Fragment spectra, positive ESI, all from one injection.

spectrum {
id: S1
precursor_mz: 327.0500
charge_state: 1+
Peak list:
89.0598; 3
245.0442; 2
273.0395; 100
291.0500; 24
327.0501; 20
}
Ion formula C17H11O7+; adduct and structure open. Another ion of the same compound would help confirm this. Confidence 0.96. Observed at 226 s.
Peak assignments: 273.0395: C14H9O6+; 327.0501: C17H11O7+ precursor

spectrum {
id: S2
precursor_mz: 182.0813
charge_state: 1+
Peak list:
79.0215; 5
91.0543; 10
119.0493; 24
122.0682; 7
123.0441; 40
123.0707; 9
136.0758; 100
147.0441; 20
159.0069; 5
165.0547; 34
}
C9H11NO3, seen as [M+H]+. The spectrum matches Tyrosine, NC(Cc1ccc(O)cc1)C(=O)O (MSI level 2). Observed at 29 s.
Peak assignments: 91.0543: C7H7+; 119.0493: C8H7O+; 123.0441: C7H7O2+; 136.0758: C8H10NO+; 147.0441: C9H7O2+; 165.0547: C9H9O3+

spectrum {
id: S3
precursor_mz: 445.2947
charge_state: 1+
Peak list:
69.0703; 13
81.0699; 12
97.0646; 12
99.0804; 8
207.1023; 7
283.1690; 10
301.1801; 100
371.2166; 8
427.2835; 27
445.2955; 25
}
Ion formula C27H41O5+; adduct and structure open. Confidence 1.00. Observed at 39 s.
Peak assignments: 69.0703: C5H9+; 81.0699: C6H9+; 97.0646: C6H9O+; 99.0804: C6H11O+; 207.1023: C12H15O3+; 283.1690: C19H23O2+; 301.1801: C19H25O3+; 427.2835: C27H39O4+; 445.2955: C27H41O5+ precursor

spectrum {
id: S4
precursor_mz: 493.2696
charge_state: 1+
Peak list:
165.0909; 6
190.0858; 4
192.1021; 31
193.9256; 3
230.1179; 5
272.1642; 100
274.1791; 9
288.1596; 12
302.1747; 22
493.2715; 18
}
C29H37N2O5+; most likely C29H36N2O5 as [M+H]+. No structure assigned. Confidence 0.90. Observed at 277 s.
Chance of each structure for C29H36N2O5 [M+H]+: CCC1CN2CCc3cc(OC)c(OC)cc3C2CC1Cc1nccc2c(O)c(OC)c(OC)cc12 (in silico), p=0.05; CCC1CN2CCc3cc(OC)c(OC)cc3C2CC1Cc1nccc2cc(OC)c(OC)c(O)c12 (in silico), p=0.05; something else, p=0.90
Peak assignments: 165.0909: C10H13O2+; 190.0858: C11H12NO2+; 192.1021: C11H14NO2+; 230.1179: C14H16NO2+; 272.1642: C17H22NO2+; 288.1596: C17H22NO3+; 302.1747: C18H24NO3+; 493.2715: C29H37N2O5+ precursor

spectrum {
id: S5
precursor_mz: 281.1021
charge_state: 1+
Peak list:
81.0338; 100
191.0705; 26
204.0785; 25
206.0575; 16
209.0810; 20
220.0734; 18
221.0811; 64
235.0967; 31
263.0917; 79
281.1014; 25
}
Ion formula C14H17O6+; adduct and structure open. Confidence 0.99. Observed at 32 s.
Peak assignments: 81.0338: C5H5O+; 191.0705: C11H11O3+; 204.0785: C12H12O3+•; 206.0575: C11H10O4+•; 209.0810: C11H13O4+; 220.0734: C12H12O4+•; 221.0811: C12H13O4+; 235.0967: C13H15O4+; 263.0917: C14H15O5+; 281.1014: C14H17O6+ precursor

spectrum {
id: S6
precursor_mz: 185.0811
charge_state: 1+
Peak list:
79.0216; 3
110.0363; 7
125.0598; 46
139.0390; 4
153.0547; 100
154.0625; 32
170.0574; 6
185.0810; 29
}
[M+H]+ of 3,4,5-Trimethoxyphenol (C9H12O4); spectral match. COc1cc(O)cc(OC)c1OC. Observed at 29 s.
Peak assignments: 125.0598: C7H9O2+; 139.0390: C7H7O3+; 153.0547: C8H9O3+; 154.0625: C8H10O3+•; 185.0810: C9H13O4+ precursor

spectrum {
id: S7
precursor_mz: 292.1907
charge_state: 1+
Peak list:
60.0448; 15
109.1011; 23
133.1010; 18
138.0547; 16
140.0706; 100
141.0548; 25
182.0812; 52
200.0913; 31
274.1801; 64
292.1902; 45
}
Best ion formula, uncertain: C17H26NO3+. Confidence 0.83. Observed at 261 s.
Chance of each structure for C17H25NO3 [M+H]+: CC=CC(C)=CC(C)C(=O)CCCC1CC(=O)NC(=O)C1 (in silico), p=0.12; something else, p=0.88
Peak assignments: 60.0448: C2H6NO+; 109.1011: C8H13+; 133.1010: C10H13+; 138.0547: C7H8NO2+; 140.0706: C7H10NO2+; 141.0548: C7H9O3+; 182.0812: C9H12NO3+; 274.1801: C17H24NO2+; 292.1902: C17H26NO3+ precursor

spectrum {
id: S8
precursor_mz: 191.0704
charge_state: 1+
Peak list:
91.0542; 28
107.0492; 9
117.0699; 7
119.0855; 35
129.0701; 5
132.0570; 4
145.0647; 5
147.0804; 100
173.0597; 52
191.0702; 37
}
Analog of 5-Methylmellein (Cc1ccc(O)c2c1CC(C)OC2=O); mass difference -2.0157, -H2. Formula C11H10O3, [M+H]+. Likely change: two fewer hydrogens (one more ring or double bond). The scaffold is a hypothesis. Observed at 128 s.
Peak assignments: 91.0542: C7H7+; 107.0492: C7H7O+; 117.0699: C9H9+; 119.0855: C9H11+; 129.0701: C10H9+; 145.0647: C10H9O+; 147.0804: C10H11O+; 173.0597: C11H9O2+; 191.0702: C11H11O3+ precursor

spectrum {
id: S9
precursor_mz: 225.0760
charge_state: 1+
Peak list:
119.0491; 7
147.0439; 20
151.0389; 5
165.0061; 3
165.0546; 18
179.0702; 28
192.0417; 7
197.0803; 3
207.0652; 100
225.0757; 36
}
C11H13O5+; most likely C11H12O5 as [M+H]+. No structure assigned. Confidence 1.00. Observed at 183 s.
Peak assignments: 119.0491: C8H7O+; 147.0439: C9H7O2+; 151.0389: C8H7O3+; 165.0546: C9H9O3+; 179.0702: C10H11O3+; 207.0652: C11H11O4+; 225.0757: C11H13O5+ precursor

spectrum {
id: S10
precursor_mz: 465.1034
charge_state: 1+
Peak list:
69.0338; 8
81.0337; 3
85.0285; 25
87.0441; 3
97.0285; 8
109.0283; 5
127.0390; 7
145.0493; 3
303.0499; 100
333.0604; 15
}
Ion formula C21H21O12+; adduct and structure open. Confidence 1.00. Observed at 131 s.
Peak assignments: 69.0338: C4H5O+; 85.0285: C4H5O2+; 97.0285: C5H5O2+; 109.0283: C6H5O2+; 127.0390: C6H7O3+; 303.0499: C15H11O7+; 333.0604: C16H13O8+

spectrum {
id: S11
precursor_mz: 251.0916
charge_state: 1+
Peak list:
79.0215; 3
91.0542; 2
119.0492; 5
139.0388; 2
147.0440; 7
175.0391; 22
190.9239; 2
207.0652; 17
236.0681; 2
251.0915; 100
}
Ion formula C13H15O5+; adduct and structure open. Confidence 1.00. Observed at 30 s.
Peak assignments: 91.0542: C7H7+; 119.0492: C8H7O+; 139.0388: C7H7O3+; 147.0440: C9H7O2+; 175.0391: C10H7O3+; 207.0652: C11H11O4+; 251.0915: C13H15O5+ precursor

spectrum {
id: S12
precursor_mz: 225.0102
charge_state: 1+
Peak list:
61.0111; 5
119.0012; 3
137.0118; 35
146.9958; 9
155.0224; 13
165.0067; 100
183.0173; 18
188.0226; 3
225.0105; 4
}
Best ion formula, uncertain: C7H10KN2O2S+. Confidence 0.85. Observed at 43 s.
Peak assignments: 61.0111: C2H5S+; 137.0118: C4H6KN2O+; 146.9958: C5H4KN2O+; 155.0224: C4H8KN2O2+; 165.0067: C5H6KN2O2+; 225.0105: C7H10KN2O2S+ precursor

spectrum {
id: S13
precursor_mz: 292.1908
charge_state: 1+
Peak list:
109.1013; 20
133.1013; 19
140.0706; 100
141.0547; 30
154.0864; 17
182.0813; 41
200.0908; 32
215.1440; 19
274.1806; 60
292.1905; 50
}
Best ion formula, uncertain: C17H26NO3+. Confidence 0.83. Observed at 241 s.
Chance of each structure for C17H25NO3 [M+H]+: CC=CC(C)=CC(C)C(=O)CCCC1CC(=O)NC(=O)C1 (in silico), p=0.12; something else, p=0.88
Peak assignments: 109.1013: C8H13+; 133.1013: C10H13+; 140.0706: C7H10NO2+; 141.0547: C7H9O3+; 154.0864: C8H12NO2+; 182.0813: C9H12NO3+; 215.1440: C15H19O+; 274.1806: C17H24NO2+; 292.1905: C17H26NO3+ precursor

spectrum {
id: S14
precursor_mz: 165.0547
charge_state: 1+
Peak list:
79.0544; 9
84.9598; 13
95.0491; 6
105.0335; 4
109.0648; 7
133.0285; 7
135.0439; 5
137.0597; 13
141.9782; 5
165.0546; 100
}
Ion formula C9H9O3+; adduct and structure open. Confidence 1.00. Observed at 187 s.
Peak assignments: 79.0544: C6H7+; 95.0491: C6H7O+; 105.0335: C7H5O+; 109.0648: C7H9O+; 133.0285: C8H5O2+; 135.0439: C8H7O2+; 137.0597: C8H9O2+; 165.0546: C9H9O3+ precursor

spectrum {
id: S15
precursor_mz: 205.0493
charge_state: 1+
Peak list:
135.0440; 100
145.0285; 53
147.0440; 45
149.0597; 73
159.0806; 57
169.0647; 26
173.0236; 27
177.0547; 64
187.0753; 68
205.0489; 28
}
Ion formula C11H9O4+; adduct and structure open. Confidence 0.99. Observed at 353 s.
Peak assignments: 135.0440: C8H7O2+; 145.0285: C9H5O2+; 147.0440: C9H7O2+; 149.0597: C9H9O2+; 177.0547: C10H9O3+; 205.0489: C11H9O4+ precursor

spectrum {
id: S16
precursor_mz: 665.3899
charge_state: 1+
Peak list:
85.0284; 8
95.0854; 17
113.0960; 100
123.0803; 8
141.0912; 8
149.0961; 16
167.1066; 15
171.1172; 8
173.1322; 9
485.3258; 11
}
Ion formula C36H57O11+; adduct and structure open. Likely class: Steroids and steroid derivatives. Confidence 1.00. Observed at 337 s.
Peak assignments: 85.0284: C4H5O2+; 95.0854: C7H11+; 113.0960: C7H13O+; 123.0803: C8H11O+; 141.0912: C8H13O2+; 149.0961: C10H13O+; 167.1066: C10H15O2+; 171.1172: C13H15+; 173.1322: C13H17+; 485.3258: C30H45O5+

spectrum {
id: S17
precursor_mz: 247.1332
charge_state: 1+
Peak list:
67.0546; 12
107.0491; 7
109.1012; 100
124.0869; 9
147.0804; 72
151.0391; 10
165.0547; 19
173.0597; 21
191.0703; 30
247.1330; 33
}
Ion formula C15H19O3+; adduct and structure open. Confidence 1.00. Observed at 140 s.
Peak assignments: 67.0546: C5H7+; 107.0491: C7H7O+; 109.1012: C8H13+; 147.0804: C10H11O+; 151.0391: C8H7O3+; 165.0547: C9H9O3+; 173.0597: C11H9O2+; 191.0703: C11H11O3+; 247.1330: C15H19O3+ precursor

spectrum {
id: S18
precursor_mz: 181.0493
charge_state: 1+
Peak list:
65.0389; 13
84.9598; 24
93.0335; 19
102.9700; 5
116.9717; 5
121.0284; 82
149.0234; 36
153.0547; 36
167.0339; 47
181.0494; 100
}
Ion formula C9H9O4+; adduct and structure open. Confidence 1.00. Observed at 353 s.
Peak assignments: 65.0389: C5H5+; 93.0335: C6H5O+; 121.0284: C7H5O2+; 149.0234: C8H5O3+; 153.0547: C8H9O3+; 167.0339: C8H7O4+; 181.0494: C9H9O4+ precursor

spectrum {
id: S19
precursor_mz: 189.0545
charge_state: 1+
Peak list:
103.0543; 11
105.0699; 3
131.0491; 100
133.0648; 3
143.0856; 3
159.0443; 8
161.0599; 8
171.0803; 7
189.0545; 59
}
Ion formula C11H9O3+; adduct and structure open. Confidence 1.00. Observed at 273 s.
Peak assignments: 103.0543: C8H7+; 131.0491: C9H7O+; 159.0443: C10H7O2+; 161.0599: C10H9O2+; 189.0545: C11H9O3+ precursor

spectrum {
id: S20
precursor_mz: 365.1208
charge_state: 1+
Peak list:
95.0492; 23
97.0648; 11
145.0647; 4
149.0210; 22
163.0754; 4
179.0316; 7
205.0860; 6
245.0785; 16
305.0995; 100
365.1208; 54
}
C16H22O8, seen as [M+Na]+. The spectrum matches [(E)-3-acetyloxy-6,7-dihydroxy-7-(6-oxo-2,3-dihydropyran-2-yl)hept-4-en-2-yl] acetate, CC(=O)OC(C)C(C=CC(O)C(O)C1CC=CC(=O)O1)OC(C)=O (MSI level 2). Observed at 86 s.
Peak assignments: 95.0492: C6H7O+; 97.0648: C6H9O+; 145.0647: C10H9O+; 149.0210: C6H6NaO3+; 163.0754: C10H11O2+; 179.0316: C7H8NaO4+; 205.0860: C12H13O3+; 245.0785: C12H14NaO4+; 305.0995: C14H18NaO6+; 365.1208: C16H22NaO8+ precursor

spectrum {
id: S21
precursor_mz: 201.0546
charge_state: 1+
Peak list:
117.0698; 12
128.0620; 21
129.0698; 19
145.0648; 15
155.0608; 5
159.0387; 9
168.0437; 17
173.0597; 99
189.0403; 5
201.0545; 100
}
Ion formula C12H9O3+; adduct and structure open. Confidence 1.00. Observed at 273 s.
Peak assignments: 117.0698: C9H9+; 128.0620: C10H8+•; 129.0698: C10H9+; 145.0648: C10H9O+; 173.0597: C11H9O2+; 201.0545: C12H9O3+ precursor

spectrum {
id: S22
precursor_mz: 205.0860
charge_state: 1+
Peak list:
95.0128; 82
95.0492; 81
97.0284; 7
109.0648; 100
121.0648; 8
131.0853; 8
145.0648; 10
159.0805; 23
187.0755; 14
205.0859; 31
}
Ion formula C12H13O3+; adduct and structure open. Confidence 0.99. Observed at 90 s.
Peak assignments: 95.0128: C5H3O2+; 95.0492: C6H7O+; 97.0284: C5H5O2+; 109.0648: C7H9O+; 121.0648: C8H9O+; 131.0853: C10H11+; 145.0648: C10H9O+; 159.0805: C11H11O+; 187.0755: C12H11O2+; 205.0859: C12H13O3+ precursor

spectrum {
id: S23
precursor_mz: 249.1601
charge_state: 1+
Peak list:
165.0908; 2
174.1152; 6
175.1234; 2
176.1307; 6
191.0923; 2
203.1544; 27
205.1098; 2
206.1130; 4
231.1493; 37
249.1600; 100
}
C14H21N2O2+; most likely C14H20N2O2 as [M+H]+. No structure assigned. Confidence 0.96. Observed at 44 s.
Chance of each structure for C14H20N2O2 [M+H]+: 2-(5-amino-2-piperidin-1-ylphenyl)propanoic acid, CC(C(=O)O)c1cc(N)ccc1N1CCCCC1, p=0.06; 3-(4-cyclohexylpyrimidin-2-yl)-2-methylpropanoic acid, CC(Cc1nccc(C2CCCCC2)n1)C(=O)O, p=0.05; something else, p=0.89
Peak assignments: 165.0908: C10H13O2+; 174.1152: C11H14N2+•; 175.1234: C11H15N2+; 176.1307: C11H16N2+•; 203.1544: C13H19N2+; 231.1493: C14H19N2O+; 249.1600: C14H21N2O2+ precursor

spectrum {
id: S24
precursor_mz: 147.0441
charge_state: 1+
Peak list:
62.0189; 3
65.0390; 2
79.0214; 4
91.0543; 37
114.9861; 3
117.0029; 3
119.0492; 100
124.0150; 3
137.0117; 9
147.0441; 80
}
Ion formula C9H7O2+; adduct and structure open. Confidence 1.00. Observed at 57 s.
Peak assignments: 91.0543: C7H7+; 119.0492: C8H7O+; 147.0441: C9H7O2+ precursor

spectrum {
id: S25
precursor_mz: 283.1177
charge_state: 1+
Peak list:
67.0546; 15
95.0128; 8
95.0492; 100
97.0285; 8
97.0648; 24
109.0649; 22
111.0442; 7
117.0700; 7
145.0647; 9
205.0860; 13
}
C14H19O6+; most likely C14H18O6 as [M+H]+. No structure assigned. Confidence 0.94. Observed at 89 s.
Peak assignments: 67.0546: C5H7+; 95.0128: C5H3O2+; 95.0492: C6H7O+; 97.0285: C5H5O2+; 97.0648: C6H9O+; 109.0649: C7H9O+; 111.0442: C6H7O2+; 117.0700: C9H9+; 145.0647: C10H9O+; 205.0860: C12H13O3+

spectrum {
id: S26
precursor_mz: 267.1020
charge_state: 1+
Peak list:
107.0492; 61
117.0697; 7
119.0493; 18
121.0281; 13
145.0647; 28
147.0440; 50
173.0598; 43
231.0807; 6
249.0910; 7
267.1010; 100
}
Ion formula C17H15O3+; adduct and structure open. Confidence 1.00. Observed at 314 s.
Peak assignments: 107.0492: C7H7O+; 117.0697: C9H9+; 119.0493: C8H7O+; 121.0281: C7H5O2+; 145.0647: C10H9O+; 147.0440: C9H7O2+; 173.0598: C11H9O2+; 231.0807: C17H11O+; 249.0910: C17H13O2+; 267.1010: C17H15O3+ precursor

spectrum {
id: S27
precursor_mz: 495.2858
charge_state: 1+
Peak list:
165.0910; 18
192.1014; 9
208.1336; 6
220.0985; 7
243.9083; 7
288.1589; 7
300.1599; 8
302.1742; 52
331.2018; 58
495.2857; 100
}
Ion formula C29H39N2O5+; adduct and structure open. Confidence 0.98. Observed at 265 s.
Peak assignments: 165.0910: C10H13O2+; 192.1014: C11H14NO2+; 208.1336: C12H18NO2+; 288.1589: C17H22NO3+; 300.1599: C18H22NO3+; 302.1742: C18H24NO3+; 331.2018: C19H27N2O3+; 495.2857: C29H39N2O5+ precursor

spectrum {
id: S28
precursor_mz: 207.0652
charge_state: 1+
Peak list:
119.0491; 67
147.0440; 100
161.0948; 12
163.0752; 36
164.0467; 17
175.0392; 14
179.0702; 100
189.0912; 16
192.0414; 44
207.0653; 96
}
Ion formula C11H11O4+; adduct and structure open. Confidence 1.00. Observed at 169 s.
Peak assignments: 119.0491: C8H7O+; 147.0440: C9H7O2+; 163.0752: C10H11O2+; 164.0467: C9H8O3+•; 175.0392: C10H7O3+; 179.0702: C10H11O3+; 192.0414: C10H8O4+•; 207.0653: C11H11O4+ precursor

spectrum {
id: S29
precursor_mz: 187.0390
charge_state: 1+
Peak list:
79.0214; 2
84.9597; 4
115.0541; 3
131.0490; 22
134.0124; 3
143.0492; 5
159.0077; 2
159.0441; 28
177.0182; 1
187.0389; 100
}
Ion formula C11H7O3+; adduct and structure open. Confidence 1.00. Observed at 273 s.
Peak assignments: 115.0541: C9H7+; 131.0490: C9H7O+; 143.0492: C10H7O+; 159.0441: C10H7O2+; 187.0389: C11H7O3+ precursor

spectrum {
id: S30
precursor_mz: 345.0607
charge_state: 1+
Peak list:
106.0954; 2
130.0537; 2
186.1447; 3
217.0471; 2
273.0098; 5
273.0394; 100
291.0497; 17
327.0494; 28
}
Ion formula C17H13O8+; adduct and structure open. Confidence 0.99. Observed at 227 s.
Peak assignments: 273.0394: C14H9O6+; 291.0497: C14H11O7+; 327.0494: C17H11O7+

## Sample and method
MS platform: Q Exactive
Study design: A library of natural product samples arranged in multi-well plates was profiled by LC-MS/MS in positive mode on a Q Exactive for GNPS spectral library building. No treatment comparison is designed.
Preparation in this study: Natural product library plates analysed by LC-MS/MS, Q Exactive, positive ionisation mode.
Method: Q Exactive, positive mode
Material: natural product library plate
Dataset: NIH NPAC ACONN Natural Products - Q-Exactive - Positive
